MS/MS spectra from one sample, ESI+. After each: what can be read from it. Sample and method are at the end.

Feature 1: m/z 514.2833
55.054: 73 = C4H7+; 108.011: 62 = C2H6NO2S+
126.022: 999 = C2H8NO3S+; 145.101: 74 = C11H13+
157.101: 71 = C12H13+; 159.117: 62 = C12H15+
208.064: 217 = C7H14NO4S+; 209.133: 61 = C16H17+
211.148: 111 = C16H19+; 335.236: 460 = C24H31O+
353.245: 97; 460.252: 299 = C26H38NO4S+ (loss of 3 H2O)
478.263: 215 = C26H40NO5S+ (loss of 2 H2O); 496.273: 109 = C26H42NO6S+ (loss of H2O)
Best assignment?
Ion formula C26H44NO7S+; adduct and structure open. Likely class: Steroids and steroid derivatives. It comes off at 4.4 min.

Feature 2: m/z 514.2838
67.054: 51 = C5H7+; 95.085: 64 = C7H11+
105.070: 49 = C8H9+; 107.085: 70 = C8H11+
108.011: 68 = C2H6NO2S+; 126.022: 999 = C2H8NO3S+
157.101: 59 = C12H13+; 197.132: 53 = C15H17+
208.064: 71 = C7H14NO4S+; 335.237: 166 = C24H31O+
353.246: 97 = C24H33O2+; 460.249: 171 = C23H40O7S+•
478.261: 155 = C26H40NO5S+ (loss of 2 H2O); 496.272: 163 = C26H42NO6S+ (loss of H2O)
What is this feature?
C26H44NO7S+; most likely C26H43NO7S as [M+H]+. No structure assigned. Likely class: Steroids and steroid derivatives. It comes off at 4.5 min.
Candidates for C26H43NO7S [M+H]+, with the chance of each: 7-oxo-taurodeoxycholate, CC(CCC(=O)NCCS(=O)(=O)O)C1CCC2C3C(=O)CC4CC(O)CCC4(C)C3CC(O)C12C 0.07 | CC(CCC(=O)NCCS(=O)(=O)O)C1CCC2C3C(=O)C(O)C4CC(O)CCC4(C)C3CCC12C (in silico) 0.06 | none of these 0.87

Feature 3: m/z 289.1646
55.018: 125 = C3H3O+; 69.070: 126 = C5H9+
83.085: 79 = C6H11+; 87.080: 132 = C5H11O+
93.070: 208 = C7H9+; 97.065: 89 = C6H9O+
105.091: 192 = C5H13O2+; 111.080: 300 = C7H11O+
121.065: 66 = C8H9O+; 125.060: 75 = C7H9O2+
139.075: 999 = C8H11O2+; 167.070: 542
185.081: 450 = C9H13O4+; 203.091: 53 = C9H15O5+ (loss of C5H10O)
Identity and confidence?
C14H25O6+; most likely C14H24O6 as [M+H]+. No structure assigned. It comes off at 4.5 min.

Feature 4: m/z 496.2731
93.070: 70 = C7H9+; 95.085: 55 = C7H11+
105.070: 57 = C8H9+; 107.085: 52 = C8H11+
108.011: 80 = C2H6NO2S+; 119.086: 55 = C9H11+
126.022: 999 = C2H8NO3S+; 145.101: 75 = C11H13+
208.064: 55 = C7H14NO4S+; 335.237: 146 = C24H31O+
353.247: 83 = C24H33O2+; 460.251: 133 = C26H38NO4S+ (loss of 2 H2O)
478.262: 177 = C26H40NO5S+ (loss of H2O); 496.273: 121 = precursor
What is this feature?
Ion formula C26H42NO6S+; adduct and structure open. Likely class: Steroids and steroid derivatives. It comes off at 4.5 min.

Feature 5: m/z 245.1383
55.054: 525 = C4H7+; 59.049: 130 = C3H7O+
83.049: 556 = C5H7O+; 97.101: 89 = C7H13+
101.060: 623 = C5H9O2+; 111.044: 999 = C6H7O2+
125.096: 81 = C8H13O+; 129.055: 379 = C6H9O3+
147.065: 101 = C6H11O4+ (loss of C6H10O); 169.086: 151 = C9H13O3+ (loss of C3H8O2)
187.096: 247 = C9H15O4+ (loss of C3H6O); 189.112: 61 = C9H17O4+ (loss of C3H4O)
227.127: 65 = C12H19O4+ (loss of H2O); 245.138: 918 = precursor
Best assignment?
Ion formula C12H21O5+; adduct and structure open. It comes off at 4.4 min.

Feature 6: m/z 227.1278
55.054: 249 = C4H7+; 67.054: 206 = C5H7+
79.054: 341 = C6H7+; 81.070: 363 = C6H9+
95.085: 488 = C7H11+; 97.101: 258 = C7H13+
105.070: 164 = C8H9+; 107.085: 121 = C8H11+
113.060: 172 = C6H9O2+; 123.080: 749 = C8H11O+
125.096: 260 = C8H13O+; 151.075: 262 = C9H11O2+ (loss of C3H8O2)
189.112: 130 = C9H17O4+ (loss of C3H2); 227.127: 999 = precursor
Annotation?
Ion formula C12H19O4+; adduct and structure open. It comes off at 4.4 min.

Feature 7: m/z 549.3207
93.070: 58 = C7H9+; 95.085: 57 = C7H11+
105.070: 51 = C8H9+; 108.011: 69 = C2H6NO2S+
119.085: 57 = C9H11+; 126.022: 999 = C2H8NO3S+
145.101: 55 = C11H13+; 159.117: 64 = C12H15+
208.064: 52 = C7H14NO4S+; 335.236: 135
353.247: 78; 460.250: 171 = C26H38NO4S+ (loss of H11NO4)
478.261: 412 = C26H40NO5S+ (loss of H9NO3); 496.272: 409 = C26H42NO6S+ (loss of 2 H2O + NH3)
Which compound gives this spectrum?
C26H49N2O8S+; most likely C26H45NO8S as [M+NH4]+. No structure assigned. Likely class: Steroids and steroid derivatives. It comes off at 4.5 min.
Candidates for C26H45NO8S [M+NH4]+, with the chance of each: CC(CCC(=O)NCCS(=O)(=O)O)C1CCC2(O)C3C(O)CC4CC(O)CC(O)C4(C)C3CCC12C 0.07 | CC(CCC(=O)NCCS(=O)(=O)O)C1CCC2C3C(O)CC4C(O)C(O)CCC4(C)C3CC(O)C12C 0.04 | none of these 0.89

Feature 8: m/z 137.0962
55.018: 173 = C3H3O+ (loss of C6H10); 67.054: 438 = C5H7+ (loss of C4H6O)
69.034: 55 = C4H5O+ (loss of C5H8); 79.054: 117 = C6H7+ (loss of C3H6O)
81.070: 216 = C6H9+ (loss of C3H4O); 91.066: 36
93.070: 554 = C7H9+ (loss of C2H4O); 95.049: 115 = C6H7O+ (loss of C3H6)
95.086: 260 = C7H11+ (loss of C2H2O); 109.065: 140 = C7H9O+ (loss of C2H4)
109.101: 235 = C8H13+ (loss of CO); 119.049: 34
119.085: 516 = C9H11+ (loss of H2O); 137.096: 999 = precursor
Best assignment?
Ion formula C9H13O+; adduct and structure open. It comes off at 4.4 min.

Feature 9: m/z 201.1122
67.054: 288 = C5H7+; 69.070: 343 = C5H9+
79.054: 127 = C6H7+; 91.063: 98
93.070: 250 = C7H9+; 95.085: 522 = C7H11+
97.065: 123 = C6H9O+; 101.023: 101
109.101: 429 = C8H13+ (loss of C2H4O4); 119.085: 867 = C9H11+ (loss of CH6O4)
123.080: 107 = C8H11O+ (loss of C2H6O3); 137.096: 999 = C9H13O+ (loss of CH2O2 + H2O)
143.070: 297; 201.112: 679 = precursor
Annotation?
Level 3: related to the [M+H]+ ion of Azelaic acid, O=C(O)CCCCCCCC(=O)O, with +C (+12.0000 Da). So [M+H]+ of C10H16O4. Treat the relationship as a lead only. It comes off at 4.4 min.

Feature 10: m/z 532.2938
95.086: 60 = C7H11+; 105.070: 55 = C8H9+
107.086: 73 = C8H11+; 108.012: 95 = C2H6NO2S+
119.086: 63 = C9H11+; 126.022: 999 = C2H8NO3S+
133.101: 61 = C10H13+; 145.102: 61 = C11H13+
159.117: 57 = C12H15+; 335.236: 146
353.244: 78; 460.250: 168
478.261: 206; 496.275: 150
Identity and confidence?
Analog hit: taurohyocholic acid | CC(CCC(=O)NCCS(=O)(=O)O)C1CCC2C3C(O)C(O)C4CC(O)CCC4(C)C3CCC12C | [M+H-H2O]+ | delta +34.0055 | +H2O2. That gives C26H46NO8S+. The formula is firmer than the structure. It comes off at 4.5 min.

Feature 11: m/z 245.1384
55.018: 133 = C3H3O+; 59.049: 140 = C3H7O+
69.070: 210 = C5H9+; 73.028: 190 = C3H5O2+
81.070: 120 = C6H9+; 95.085: 228 = C7H11+
101.023: 999 = C4H5O3+; 113.060: 120 = C6H9O2+
123.080: 414 = C8H11O+; 141.055: 106 = C7H9O3+
159.065: 860 = C7H11O4+ (loss of C5H10O); 187.096: 113 = C9H15O4+ (loss of C3H6O)
227.127: 207 = C12H19O4+ (loss of H2O); 245.138: 582 = precursor
What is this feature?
Ion formula C12H21O5+; adduct and structure open. It comes off at 4.5 min.

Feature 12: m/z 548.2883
81.070: 86 = C6H9+; 93.070: 141 = C7H9+
95.086: 97 = C7H11+; 126.022: 999 = C2H8NO3S+
147.116: 80 = C11H15+; 208.063: 198 = C7H14NO4S+
209.132: 102 = C16H17+; 333.221: 139 = C24H29O+
351.231: 183 = C24H31O2+; 458.238: 91 = C22H36NO9+ (loss of C4H10S)
476.245: 450 = C26H38NO5S+ (loss of H8O4); 494.256: 179 = C26H40NO6S+ (loss of 3 H2O)
512.268: 196 = C26H42NO7S+ (loss of 2 H2O); 530.277: 78 = C26H44NO8S+ (loss of H2O)
What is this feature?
C26H46NO9S+; most likely C26H45NO9S as [M+H]+. No structure assigned. Likely class: Steroids and steroid derivatives. It comes off at 4.5 min.
Candidates for C26H45NO9S [M+H]+, with the chance of each: CC(CCC(=O)NCCS(=O)(=O)O)C1C(O)C(O)C2C3CC(O)C4(O)CC(O)CCC4(C)C3CCC12C (in silico) 0.10 | CC(CCC(=O)NCCS(=O)(=O)O)C1CCC2C3C(O)C(O)C4CC(O)C(O)CC4(C)C3CC(O)C12C (in silico) 0.03 | none of these 0.87

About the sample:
Source: Mus musculus
Instrument: Q Exactive
Extract: 70% methanol
Material: blood serum
Study: BAAT knockout mouse metabolome
Keywords: Mouse, bile acid, BAAT
